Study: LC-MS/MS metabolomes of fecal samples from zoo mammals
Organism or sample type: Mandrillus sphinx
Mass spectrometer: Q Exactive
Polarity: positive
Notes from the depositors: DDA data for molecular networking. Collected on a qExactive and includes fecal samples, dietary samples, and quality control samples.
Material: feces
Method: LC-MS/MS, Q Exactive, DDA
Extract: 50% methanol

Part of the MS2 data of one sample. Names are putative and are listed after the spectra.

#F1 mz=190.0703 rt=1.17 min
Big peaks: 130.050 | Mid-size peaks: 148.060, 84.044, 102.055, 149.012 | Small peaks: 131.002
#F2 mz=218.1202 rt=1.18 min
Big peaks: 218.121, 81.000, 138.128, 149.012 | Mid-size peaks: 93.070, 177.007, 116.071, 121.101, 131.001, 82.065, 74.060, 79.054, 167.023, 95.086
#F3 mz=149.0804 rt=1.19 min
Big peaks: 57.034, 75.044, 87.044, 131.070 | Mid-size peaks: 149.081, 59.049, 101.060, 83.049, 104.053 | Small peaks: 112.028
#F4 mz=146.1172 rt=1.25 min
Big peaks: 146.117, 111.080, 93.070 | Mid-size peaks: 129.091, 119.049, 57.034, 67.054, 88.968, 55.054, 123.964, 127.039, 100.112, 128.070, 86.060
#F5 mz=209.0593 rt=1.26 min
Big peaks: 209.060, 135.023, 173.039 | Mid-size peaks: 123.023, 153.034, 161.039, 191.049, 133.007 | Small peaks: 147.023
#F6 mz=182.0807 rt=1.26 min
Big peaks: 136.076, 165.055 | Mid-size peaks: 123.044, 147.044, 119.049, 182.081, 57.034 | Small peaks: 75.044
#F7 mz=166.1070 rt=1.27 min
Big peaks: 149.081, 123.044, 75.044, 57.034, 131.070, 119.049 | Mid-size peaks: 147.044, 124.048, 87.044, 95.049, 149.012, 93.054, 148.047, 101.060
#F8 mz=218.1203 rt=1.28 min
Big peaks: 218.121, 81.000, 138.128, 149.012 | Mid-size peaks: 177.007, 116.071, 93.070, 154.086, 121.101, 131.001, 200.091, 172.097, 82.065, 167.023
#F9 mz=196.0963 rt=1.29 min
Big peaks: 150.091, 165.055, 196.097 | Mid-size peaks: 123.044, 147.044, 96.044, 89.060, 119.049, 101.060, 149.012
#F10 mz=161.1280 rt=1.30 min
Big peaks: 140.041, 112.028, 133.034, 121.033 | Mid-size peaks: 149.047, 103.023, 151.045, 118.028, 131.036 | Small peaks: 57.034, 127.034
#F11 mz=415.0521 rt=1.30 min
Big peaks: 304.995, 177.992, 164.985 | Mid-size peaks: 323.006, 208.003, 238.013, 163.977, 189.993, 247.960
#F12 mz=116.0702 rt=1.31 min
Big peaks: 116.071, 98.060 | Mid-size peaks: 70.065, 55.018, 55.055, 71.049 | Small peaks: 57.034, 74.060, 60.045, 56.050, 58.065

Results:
F1 (190.0703): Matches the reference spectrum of N-acetyl-dl-glutamic acid. Formula C7H11NO5, ion [M+H]+, structure CC(=O)NC(CCC(=O)O)C(=O)O.
Peak formulas, by exact mass: 84.044 C4H6NO+ | 102.055 C4H8NO2+ loss of C3H4O3 | 130.050 C5H8NO3+ from *CC(NC(C)=O)C(=O)O | 148.060 C5H10NO4+ loss of C2H2O
F2 (218.1202): Ion C10H20NO2S+, likely [M+H]+ of C10H19NO2S; structure open.
Possible structures for C10H19NO2S [M+H]+ (probability): 9-methylsulfonylnonanenitrile, CS(=O)(=O)CCCCCCCCC#N 46% | not listed 54%
Peak formulas, by exact mass: 74.060 C3H8NO+ | 79.054 C6H7+ | 81.000 CH5O2S+ | 82.065 C5H8N+ | 93.070 C7H9+ | 95.086 C7H11+ | 116.071 C5H10NO2+ | 121.101 C9H13+ loss of CH7NO2S | 138.128 C9H16N+ loss of CH4O2S | 218.121 C10H20NO2S+ precursor
F3 (149.0804): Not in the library, but it fragments like Ethylene glycol diglycidyl ether (C(COCC1CO1)OCC1CO1) offset by -26.0157 = -C2H2. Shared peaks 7, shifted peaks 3. Formula C6H12O4, [M+H]+. Probably C2H2 fewer; the site is not known. Treat the relationship as a lead only.
Peak formulas, by exact mass: 57.034 C3H5O+ loss of C3H8O3 | 59.049 C3H7O+ loss of C3H6O3 | 75.044 C3H7O2+ loss of C3H6O2 | 83.049 C5H7O+ loss of CH6O3 | 87.044 C4H7O2+ loss of C2H6O2 | 101.060 C5H9O2+ loss of CH4O2 | 131.070 C6H11O3+ loss of H2O | 149.081 C6H13O4+ precursor
F4 (146.1172): Ion formula C7H16NO2+; adduct and structure open.
Peak formulas, by exact mass: 55.054 C4H7+ loss of C3H9NO2 | 57.034 C3H5O+ loss of C4H11NO | 67.054 C5H7+ loss of C2H9NO2 | 86.060 C4H8NO+ loss of C3H8O | 93.070 C7H9+ loss of 2 H2O + NH3 | 100.112 C6H14N+ loss of CH2O2 | 111.080 C7H11O+ loss of H2O + NH3 | 129.091 C7H13O2+ loss of NH3 | 146.117 C7H16NO2+ precursor
F5 (209.0593): The ion is best explained as C14H9O2+.
F6 (182.0807): Tyrosine, C9H11NO3, [M+H]+, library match (level 2). SMILES NC(Cc1ccc(O)cc1)C(=O)O.
Peak formulas, by exact mass: 119.049 C8H7O+ loss of CH5NO2 | 123.044 C7H7O2+ loss of C2H5NO | 136.076 C8H10NO+ loss of CH2O2 | 147.044 C9H7O2+ loss of H2O + NH3 | 165.055 C9H9O3+ loss of NH3 | 182.081 C9H12NO3+ precursor
F7 (166.1070): Ion formula C6H16NO4+; adduct and structure open.
Peak formulas, by exact mass: 57.034 C3H5O+ | 75.044 C3H7O2+ loss of C3H9NO2 | 87.044 C4H7O2+ loss of C2H9NO2 | 93.054 C3H9O3+ loss of C3H7NO | 95.049 C6H7O+ loss of H9NO3 | 101.060 C5H9O2+ loss of CH7NO2 | 131.070 C6H11O3+ loss of H2O + NH3 | 149.081 C6H13O4+ loss of NH3
F8 (218.1203): Ion C10H20NO2S+, likely [M+H]+ of C10H19NO2S; structure open.
Possible structures for C10H19NO2S [M+H]+ (probability): 9-methylsulfonylnonanenitrile, CS(=O)(=O)CCCCCCCCC#N 46% | not listed 54%
Peak formulas, by exact mass: 81.000 CH5O2S+ | 82.065 C5H8N+ | 93.070 C7H9+ | 116.071 C5H10NO2+ | 121.101 C9H13+ loss of CH7NO2S | 138.128 C9H16N+ loss of CH4O2S | 154.086 C8H12NO2+ loss of C2H8S | 218.121 C10H20NO2S+ precursor
F9 (196.0963): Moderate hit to N-Methyltyrosine, CNC(Cc1ccc(O)cc1)C(=O)O; C10H13NO3 as [M+H]+. The formula is firmer than the structure.
Peak formulas, by exact mass: 119.049 C8H7O+ loss of C2H7NO2 | 123.044 C7H7O2+ loss of C3H7NO | 147.044 C9H7O2+ loss of CH7NO | 150.091 C9H12NO+ loss of CH2O2 | 165.055 C9H9O3+ loss of CH5N | 196.097 C10H14NO3+ precursor
F10 (161.1280): Unknown.
F11 (415.0521): No annotation.
F12 (116.0702): Level 3: related to the [M+H]+ ion of 5-aminolevulinic acid, NCC(=O)CCC(=O)O, with -O (-15.9949 Da). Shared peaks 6, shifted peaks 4. That gives C5H9NO2 ([M+H]+). Most simply one oxygen fewer (a deoxy form), position undetermined. The formula is firmer than the structure. Co-elutes with F8, which gives this ion as a fragment: possibly formed in the source.
Peak formulas, by exact mass: 55.018 C3H3O+ loss of C2H7NO | 55.055 C4H7+ loss of CH3NO2 | 56.050 C3H6N+ loss of C2H4O2 | 57.034 C3H5O+ loss of C2H5NO | 58.065 C3H8N+ loss of C2H2O2 | 60.045 C2H6NO+ loss of C3H4O | 70.065 C4H8N+ loss of CH2O2 | 71.049 C4H7O+ loss of CH3NO | 98.060 C5H8NO+ loss of H2O | 116.071 C5H10NO2+ precursor
